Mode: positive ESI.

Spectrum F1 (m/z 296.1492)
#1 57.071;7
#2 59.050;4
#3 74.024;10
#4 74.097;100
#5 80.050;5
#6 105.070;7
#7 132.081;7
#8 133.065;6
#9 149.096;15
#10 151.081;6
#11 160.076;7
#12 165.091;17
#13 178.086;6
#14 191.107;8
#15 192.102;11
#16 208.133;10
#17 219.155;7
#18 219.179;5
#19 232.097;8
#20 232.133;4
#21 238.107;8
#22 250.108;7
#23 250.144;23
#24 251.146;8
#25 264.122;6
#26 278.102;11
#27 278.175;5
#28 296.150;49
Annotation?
Ion C15H22NO5+, likely [M+H]+ of C15H21NO5; structure open. Estimated probability 0.92. tR 2.4 min.
Assigned peaks: 296.150 precursor | 250.144 C14H20NO3+ loss of CH2O2 | 250.108 C13H16NO4+ loss of C2H6O | 238.107 C12H16NO4+ loss of C3H6O | 232.097 C13H14NO3+ loss of C2H8O2 | 208.133 C12H18NO2+ loss of C3H4O3 | 192.102 C11H14NO2+ | 191.107 C12H15O2+ | 178.086 C10H12NO2+ | 165.091 C10H13O2+ | 160.076 C10H10NO+ | 149.096 C10H13O+ | 133.065 C9H9O+ | 132.081 C9H10N+ | 105.070 C8H9+ | 80.050 C5H6N+ | 74.097 C4H12N+ | 74.024 C2H4NO2+ | 59.050 C3H7O+ | 57.071 C4H9+

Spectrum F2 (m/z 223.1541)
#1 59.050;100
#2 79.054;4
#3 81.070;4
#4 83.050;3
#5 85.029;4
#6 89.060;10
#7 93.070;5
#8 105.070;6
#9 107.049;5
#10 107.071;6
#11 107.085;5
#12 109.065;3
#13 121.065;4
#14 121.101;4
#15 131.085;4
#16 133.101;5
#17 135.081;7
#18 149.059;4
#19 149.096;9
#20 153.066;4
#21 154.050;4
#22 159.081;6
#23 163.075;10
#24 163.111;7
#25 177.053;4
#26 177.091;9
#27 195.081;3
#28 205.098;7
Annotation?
Ion C10H23O5+, likely [M+H]+ of C10H22O5; structure open. Estimated probability 0.96. tR 2.5 min.
Assigned peaks: 135.081 C9H11O+ loss of CH12O4 | 133.101 C10H13+ loss of H10O5 | 121.101 C9H13+ | 121.065 C8H9O+ | 107.085 C8H11+ | 107.071 C4H11O3+ | 107.049 C7H7O+ | 105.070 C8H9+ | 93.070 C7H9+ | 89.060 C4H9O2+ | 85.029 C4H5O2+ | 59.050 C3H7O+

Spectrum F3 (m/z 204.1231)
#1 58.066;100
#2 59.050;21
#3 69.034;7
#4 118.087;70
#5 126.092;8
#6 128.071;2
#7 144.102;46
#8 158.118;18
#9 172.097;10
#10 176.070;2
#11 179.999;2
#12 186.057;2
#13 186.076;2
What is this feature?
Composition C9H18NO4+; not identified further. Class: Carboxylic acids and derivatives. Estimated probability 1.00. tR 2.5 min.
Assigned peaks: 172.097 C8H14NO3+ loss of CH4O | 158.118 C8H16NO2+ loss of CH2O2 | 144.102 C7H14NO2+ loss of C2H4O2 | 126.092 C7H12NO+ loss of C2H6O3 | 118.087 C5H12NO2+ loss of C4H6O2 | 69.034 C4H5O+ | 59.050 C3H7O+ | 58.066 C3H8N+

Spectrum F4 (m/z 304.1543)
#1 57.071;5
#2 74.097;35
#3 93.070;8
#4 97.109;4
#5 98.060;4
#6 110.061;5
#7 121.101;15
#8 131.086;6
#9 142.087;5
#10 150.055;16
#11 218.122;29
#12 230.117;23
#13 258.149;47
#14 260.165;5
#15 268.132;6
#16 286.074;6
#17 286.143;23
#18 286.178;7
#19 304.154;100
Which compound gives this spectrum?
Ion C17H22NO4+, likely [M+H]+ of C17H21NO4; structure open. Estimated probability 0.93. tR 2.5 min.
Assigned peaks: 304.154 precursor | 260.165 C16H22NO2+ loss of CO2 | 258.149 C16H20NO2+ loss of CH2O2 | 230.117 C14H16NO2+ loss of C3H6O2 | 150.055 C8H8NO2+ | 142.087 C7H12NO2+ | 131.086 C10H11+ | 121.101 C9H13+ | 110.061 C6H8NO+ | 98.060 C5H8NO+ | 93.070 C7H9+ | 74.097 C4H12N+ | 57.071 C4H9+

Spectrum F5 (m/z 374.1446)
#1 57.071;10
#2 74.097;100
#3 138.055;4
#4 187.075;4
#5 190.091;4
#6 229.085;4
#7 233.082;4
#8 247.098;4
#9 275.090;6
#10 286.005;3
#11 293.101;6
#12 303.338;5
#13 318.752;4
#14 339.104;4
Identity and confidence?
Composition C16H24NO9+; not identified further. Another ion of the same compound would help confirm this. Estimated probability 0.96. tR 2.6 min.
Assigned peaks: 233.082 C13H13O4+ | 74.097 C4H12N+ | 57.071 C4H9+

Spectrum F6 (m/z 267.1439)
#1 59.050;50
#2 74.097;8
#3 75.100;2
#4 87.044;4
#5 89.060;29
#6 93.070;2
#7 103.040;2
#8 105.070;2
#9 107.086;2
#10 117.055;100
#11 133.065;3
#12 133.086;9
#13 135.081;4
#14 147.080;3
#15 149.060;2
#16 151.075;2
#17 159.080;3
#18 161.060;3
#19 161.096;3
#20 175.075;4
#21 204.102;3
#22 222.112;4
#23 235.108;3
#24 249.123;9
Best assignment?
Ion C11H23O7+, likely [M+H]+ of C11H22O7; structure open. Class: Carboxylic acids and derivatives. Estimated probability 0.99. tR 2.6 min.
Assigned peaks: 133.086 C6H13O3+ | 117.055 C5H9O3+ | 89.060 C4H9O2+ | 59.050 C3H7O+

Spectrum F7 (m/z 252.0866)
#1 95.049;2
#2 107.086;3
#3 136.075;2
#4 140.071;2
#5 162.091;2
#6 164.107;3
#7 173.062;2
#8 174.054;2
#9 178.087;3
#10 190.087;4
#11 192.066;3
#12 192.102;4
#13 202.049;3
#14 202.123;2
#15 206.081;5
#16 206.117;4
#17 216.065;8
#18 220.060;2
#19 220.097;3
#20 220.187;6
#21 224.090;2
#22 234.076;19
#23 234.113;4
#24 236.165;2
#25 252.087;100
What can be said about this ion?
Composition C12H14NO5+; not identified further. Estimated probability 1.00. tR 2.6 min.
Assigned peaks: 252.087 precursor | 234.076 C12H12NO4+ loss of H2O | 216.065 C12H10NO3+ loss of 2 H2O | 206.081 C11H12NO3+ loss of CH2O2 | 192.066 C10H10NO3+ loss of C2H4O2 | 190.087 C11H12NO2+ loss of CH2O3 | 178.087 C10H12NO2+ loss of C2H2O3 | 164.107 C10H14NO+ loss of C2O4 | 162.091 C10H12NO+ loss of C2H2O4 | 140.071 C7H10NO2+ | 136.075 C8H10NO+ | 107.086 C8H11+ | 95.049 C6H7O+

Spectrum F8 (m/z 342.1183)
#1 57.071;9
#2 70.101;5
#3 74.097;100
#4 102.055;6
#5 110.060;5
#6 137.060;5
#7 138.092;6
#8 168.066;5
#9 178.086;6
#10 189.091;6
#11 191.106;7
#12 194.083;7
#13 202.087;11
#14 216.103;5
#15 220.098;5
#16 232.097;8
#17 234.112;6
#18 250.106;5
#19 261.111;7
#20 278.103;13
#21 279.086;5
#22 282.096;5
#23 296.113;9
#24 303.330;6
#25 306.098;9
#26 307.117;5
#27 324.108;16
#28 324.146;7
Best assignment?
Ion C15H20NO8+, likely [M+H]+ of C15H19NO8; structure open. Estimated probability 0.84. tR 2.7 min.
Assigned peaks: 324.108 C15H18NO7+ loss of H2O | 306.098 C15H16NO6+ loss of 2 H2O | 278.103 C14H16NO5+ loss of CH2O2 + H2O | 232.097 C13H14NO3+ | 220.098 C12H14NO3+ | 216.103 C13H14NO2+ | 202.087 C12H12NO2+ | 189.091 C12H13O2+ | 178.086 C10H12NO2+ | 168.066 C8H10NO3+ | 138.092 C8H12NO+ | 137.060 C8H9O2+ | 110.060 C6H8NO+ | 102.055 C4H8NO2+ | 74.097 C4H12N+ | 57.071 C4H9+

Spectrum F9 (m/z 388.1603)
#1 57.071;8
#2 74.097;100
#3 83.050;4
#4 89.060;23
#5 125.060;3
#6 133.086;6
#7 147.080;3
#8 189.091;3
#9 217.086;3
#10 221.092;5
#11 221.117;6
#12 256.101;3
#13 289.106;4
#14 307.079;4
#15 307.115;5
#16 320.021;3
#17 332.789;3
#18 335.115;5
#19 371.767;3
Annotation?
Composition C17H26NO9+; not identified further. Estimated probability 0.95. tR 2.7 min.
Assigned peaks: 133.086 C6H13O3+ | 89.060 C4H9O2+ | 57.071 C4H9+

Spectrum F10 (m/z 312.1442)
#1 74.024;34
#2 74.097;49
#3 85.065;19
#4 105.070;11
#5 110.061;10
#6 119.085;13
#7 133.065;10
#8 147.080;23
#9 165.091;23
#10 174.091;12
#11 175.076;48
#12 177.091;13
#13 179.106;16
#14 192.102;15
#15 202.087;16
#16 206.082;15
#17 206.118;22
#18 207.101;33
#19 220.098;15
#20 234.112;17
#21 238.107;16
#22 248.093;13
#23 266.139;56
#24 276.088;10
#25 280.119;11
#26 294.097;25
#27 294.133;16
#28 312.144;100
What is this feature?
Ion C15H22NO6+, likely [M+H]+ of C15H21NO6; structure open. Estimated probability 0.95. tR 2.8 min.
Assigned peaks: 312.144 precursor | 280.119 C14H18NO5+ loss of CH4O | 266.139 C14H20NO4+ loss of CH2O2 | 248.093 C13H14NO4+ loss of C2H8O2 | 220.098 C12H14NO3+ loss of C3H8O3 | 207.101 C12H15O3+ | 206.118 C12H16NO2+ | 206.082 C11H12NO3+ | 202.087 C12H12NO2+ | 192.102 C11H14NO2+ | 179.106 C11H15O2+ | 177.091 C11H13O2+ | 175.076 C11H11O2+ | 174.091 C11H12NO+ | 165.091 C10H13O2+ | 147.080 C10H11O+ | 133.065 C9H9O+ | 119.085 C9H11+ | 110.061 C6H8NO+ | 105.070 C8H9+ | 85.065 C5H9O+ | 74.097 C4H12N+ | 74.024 C2H4NO2+
Chance of each structure for C15H21NO6 [M+H]+: Domoic acid, CC(=CC=CC(C)C(=O)O)C1CNC(C(=O)O)C1CC(=O)O, p=0.41 | other, p=0.59

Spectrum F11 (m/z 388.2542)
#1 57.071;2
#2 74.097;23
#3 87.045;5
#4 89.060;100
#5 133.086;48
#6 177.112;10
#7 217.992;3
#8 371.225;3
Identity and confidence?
Composition C16H38NO9+; not identified further. Class: Organooxygen compounds. Estimated probability 1.00. tR 2.8 min.
Assigned peaks: 177.112 C8H17O4+ | 133.086 C6H13O3+ | 89.060 C4H9O2+ | 87.045 C4H7O2+

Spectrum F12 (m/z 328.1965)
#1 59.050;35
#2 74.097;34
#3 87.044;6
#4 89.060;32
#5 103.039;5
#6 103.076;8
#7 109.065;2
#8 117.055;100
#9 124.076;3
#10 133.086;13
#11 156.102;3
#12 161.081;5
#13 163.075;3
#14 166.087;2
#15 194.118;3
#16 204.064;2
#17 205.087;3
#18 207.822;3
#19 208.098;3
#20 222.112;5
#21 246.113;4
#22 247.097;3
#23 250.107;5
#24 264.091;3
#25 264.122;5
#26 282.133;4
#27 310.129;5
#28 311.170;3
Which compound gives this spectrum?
Composition C13H30NO8+; not identified further. Class: Carboxylic acids and derivatives. Estimated probability 1.00. tR 3.0 min.
Assigned peaks: 161.081 C7H13O4+ | 133.086 C6H13O3+ | 117.055 C5H9O3+ | 103.076 C5H11O2+ | 103.039 C4H7O3+ | 89.060 C4H9O2+ | 87.044 C4H7O2+ | 59.050 C3H7O+

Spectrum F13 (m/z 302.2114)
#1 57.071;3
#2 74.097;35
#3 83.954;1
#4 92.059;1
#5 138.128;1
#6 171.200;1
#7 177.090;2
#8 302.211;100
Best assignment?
Composition C19H28NO2+; not identified further. Estimated probability 0.97. tR 3.0 min.
Assigned peaks: 302.211 precursor | 74.097 C4H12N+ | 57.071 C4H9+

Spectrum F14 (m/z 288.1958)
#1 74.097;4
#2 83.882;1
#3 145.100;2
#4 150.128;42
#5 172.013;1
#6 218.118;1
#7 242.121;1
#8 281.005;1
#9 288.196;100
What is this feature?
Composition C18H26NO2+; not identified further. Estimated probability 0.99. tR 3.0 min.
Assigned peaks: 288.196 precursor | 150.128 C10H16N+ | 74.097 C4H12N+

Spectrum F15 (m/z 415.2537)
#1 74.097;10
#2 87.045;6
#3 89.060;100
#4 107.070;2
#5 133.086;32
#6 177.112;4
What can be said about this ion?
C18H38O10, seen as [M+H]+; assigned to Nonaethylene glycol, OCCOCCOCCOCCOCCOCCOCCOCCOCCO. Class: Organooxygen compounds. Estimated probability 0.92. tR 3.1 min.
Assigned peaks: 133.086 C6H13O3+ (piece *CCOCCOCCO) | 89.060 C4H9O2+ (piece *CCOCCO) | 87.045 C4H7O2+
Chance of each structure for C18H38O10 [M+H]+: Nonaethylene glycol, OCCOCCOCCOCCOCCOCCOCCOCCOCCO, p=0.92 | other, p=0.08

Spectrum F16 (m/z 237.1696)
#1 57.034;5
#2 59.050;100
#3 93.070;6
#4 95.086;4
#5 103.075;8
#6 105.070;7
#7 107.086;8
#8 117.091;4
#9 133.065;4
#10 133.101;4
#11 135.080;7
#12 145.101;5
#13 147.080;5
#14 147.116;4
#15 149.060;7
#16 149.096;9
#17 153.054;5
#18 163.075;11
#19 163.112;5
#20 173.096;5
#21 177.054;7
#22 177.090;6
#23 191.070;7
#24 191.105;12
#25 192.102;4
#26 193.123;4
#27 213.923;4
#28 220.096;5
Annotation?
Ion C11H25O5+, likely [M+H]+ of C11H24O5; structure open. Class: Organooxygen compounds. Estimated probability 0.96. tR 3.1 min.
Assigned peaks: 149.096 C10H13O+ loss of CH12O4 | 135.080 C9H11O+ | 117.091 C6H13O2+ | 107.086 C8H11+ | 105.070 C8H9+ | 103.075 C5H11O2+ | 93.070 C7H9+ | 59.050 C3H7O+ | 57.034 C3H5O+

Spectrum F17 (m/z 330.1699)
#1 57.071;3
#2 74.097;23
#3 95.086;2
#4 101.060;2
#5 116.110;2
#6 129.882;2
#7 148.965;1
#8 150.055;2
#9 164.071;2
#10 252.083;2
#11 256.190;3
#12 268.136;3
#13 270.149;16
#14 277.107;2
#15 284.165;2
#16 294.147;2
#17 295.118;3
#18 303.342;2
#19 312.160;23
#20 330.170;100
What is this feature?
Composition C19H24NO4+; not identified further. Estimated probability 1.00. tR 3.1 min.
Assigned peaks: 330.170 precursor | 312.160 C19H22NO3+ loss of H2O | 284.165 C18H22NO2+ loss of CH2O2 | 270.149 C17H20NO2+ loss of C2H4O2 | 164.071 C9H10NO2+ | 150.055 C8H8NO2+ | 101.060 C5H9O2+ | 95.086 C7H11+ | 74.097 C4H12N+ | 57.071 C4H9+

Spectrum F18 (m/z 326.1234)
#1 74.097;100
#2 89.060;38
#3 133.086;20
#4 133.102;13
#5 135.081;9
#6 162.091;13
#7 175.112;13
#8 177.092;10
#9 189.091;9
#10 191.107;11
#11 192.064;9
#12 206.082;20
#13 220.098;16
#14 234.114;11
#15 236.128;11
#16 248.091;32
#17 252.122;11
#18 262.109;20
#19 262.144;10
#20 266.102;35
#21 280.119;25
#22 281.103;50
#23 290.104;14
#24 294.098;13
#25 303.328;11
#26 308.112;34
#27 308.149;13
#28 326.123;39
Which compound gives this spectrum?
Ion C15H20NO7+, likely [M+H]+ of C15H19NO7; structure open. Estimated probability 0.91. tR 3.2 min.
Assigned peaks: 326.123 precursor | 294.098 C14H16NO6+ loss of CH4O | 290.104 C15H16NO5+ loss of 2 H2O | 281.103 C14H17O6+ loss of CH3NO | 280.119 C14H18NO5+ loss of CH2O2 | 266.102 C13H16NO5+ loss of C2H4O2 | 262.109 C14H16NO4+ loss of CH2O2 + H2O | 236.128 C13H18NO3+ loss of C2H2O4 | 234.114 C13H16NO3+ loss of C2H4O4 | 220.098 C12H14NO3+ | 206.082 C11H12NO3+ | 191.107 C12H15O2+ | 189.091 C12H13O2+ | 177.092 C11H13O2+ | 175.112 C12H15O+ | 162.091 C10H12NO+ | 135.081 C9H11O+ | 133.102 C10H13+ | 133.086 C6H13O3+ | 89.060 C4H9O2+ | 74.097 C4H12N+

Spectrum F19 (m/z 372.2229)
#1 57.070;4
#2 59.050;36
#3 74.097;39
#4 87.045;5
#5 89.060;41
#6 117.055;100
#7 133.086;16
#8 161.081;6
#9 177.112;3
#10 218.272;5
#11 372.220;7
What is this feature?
Composition C15H34NO9+; not identified further. Class: Carboxylic acids and derivatives. Estimated probability 0.99. tR 3.3 min.
Assigned peaks: 372.220 precursor | 161.081 C7H13O4+ | 133.086 C6H13O3+ | 117.055 C5H9O3+ | 89.060 C4H9O2+ | 87.045 C4H7O2+ | 59.050 C3H7O+

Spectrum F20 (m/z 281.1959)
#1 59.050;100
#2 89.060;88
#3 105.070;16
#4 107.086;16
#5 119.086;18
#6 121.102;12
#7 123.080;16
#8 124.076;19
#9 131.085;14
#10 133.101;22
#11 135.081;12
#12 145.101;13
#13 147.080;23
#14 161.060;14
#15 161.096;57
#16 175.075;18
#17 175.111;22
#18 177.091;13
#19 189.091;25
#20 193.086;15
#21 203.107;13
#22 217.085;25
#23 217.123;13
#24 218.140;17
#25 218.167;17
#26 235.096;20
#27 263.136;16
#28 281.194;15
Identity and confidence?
Ion C13H29O6+, likely [M+H]+ of C13H28O6; structure open. Estimated probability 0.96. tR 3.5 min.
Assigned peaks: 281.194 precursor | 147.080 C10H11O+ | 145.101 C11H13+ | 135.081 C9H11O+ | 133.101 C10H13+ | 131.085 C10H11+ | 123.080 C8H11O+ | 121.102 C9H13+ | 119.086 C9H11+ | 107.086 C8H11+ | 105.070 C8H9+ | 89.060 C4H9O2+ | 59.050 C3H7O+

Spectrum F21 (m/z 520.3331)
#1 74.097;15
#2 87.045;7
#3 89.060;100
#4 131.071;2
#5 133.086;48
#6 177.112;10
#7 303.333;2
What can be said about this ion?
Composition C22H50NO12+; not identified further. Class: Organooxygen compounds. Estimated probability 0.98. tR 3.5 min.
Assigned peaks: 177.112 C8H17O4+ | 133.086 C6H13O3+ | 89.060 C4H9O2+ | 87.045 C4H7O2+

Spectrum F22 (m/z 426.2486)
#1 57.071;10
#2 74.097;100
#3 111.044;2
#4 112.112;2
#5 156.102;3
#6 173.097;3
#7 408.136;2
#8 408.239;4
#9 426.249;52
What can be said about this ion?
The ion is best explained as C22H36NO7+. tR 3.6 min.
Assigned peaks: 426.249 precursor | 74.097 C4H12N+ | 57.071 C4H9+

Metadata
Source given for the study: environmental samples
Instrument: Q Exactive
Method: LC-MS/MS positive mode, Q Exactive
Setting: CTD cast seawater
Material: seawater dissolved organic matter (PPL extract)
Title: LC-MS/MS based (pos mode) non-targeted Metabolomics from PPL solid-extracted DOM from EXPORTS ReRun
